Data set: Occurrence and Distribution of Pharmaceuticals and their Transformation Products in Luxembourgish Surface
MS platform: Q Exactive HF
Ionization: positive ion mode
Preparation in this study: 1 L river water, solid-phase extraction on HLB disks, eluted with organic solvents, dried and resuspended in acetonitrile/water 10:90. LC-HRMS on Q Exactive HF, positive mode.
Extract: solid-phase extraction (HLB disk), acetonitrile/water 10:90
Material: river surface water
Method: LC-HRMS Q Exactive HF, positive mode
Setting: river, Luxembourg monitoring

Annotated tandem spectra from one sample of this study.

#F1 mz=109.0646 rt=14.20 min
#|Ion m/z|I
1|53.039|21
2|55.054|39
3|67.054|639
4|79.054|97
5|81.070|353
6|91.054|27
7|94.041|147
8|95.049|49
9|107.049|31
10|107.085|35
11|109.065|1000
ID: Composition C7H9O+; not identified further.
Peak assignments: 55.054 = C4H7+ (loss of C3H2O); 67.054 = C5H7+ (loss of C2H2O); 79.054 = C6H7+ (loss of CH2O); 81.070 = C6H9+ (loss of CO); 91.054 = C7H7+ (loss of H2O); 94.041 = C6H6O+•; 95.049 = C6H7O+ (loss of CH2); 109.065 = precursor

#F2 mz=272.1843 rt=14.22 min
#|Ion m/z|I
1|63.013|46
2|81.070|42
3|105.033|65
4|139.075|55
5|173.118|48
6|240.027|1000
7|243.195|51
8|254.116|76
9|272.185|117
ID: Not annotated.

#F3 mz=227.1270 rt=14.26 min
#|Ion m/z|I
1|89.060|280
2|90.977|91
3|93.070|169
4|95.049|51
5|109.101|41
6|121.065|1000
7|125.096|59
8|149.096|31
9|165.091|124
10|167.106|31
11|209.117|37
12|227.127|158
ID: Composition C12H19O4+; not identified further.
Peak assignments: 89.060 = C4H9O2+ (loss of C8H10O2); 93.070 = C7H9+ (loss of C5H10O4); 95.049 = C6H7O+ (loss of C6H12O3); 109.101 = C8H13+ (loss of C4H6O4); 121.065 = C8H9O+ (loss of C4H10O3); 125.096 = C8H13O+ (loss of C4H6O3); 165.091 = C10H13O2+ (loss of C2H6O2); 227.127 = precursor
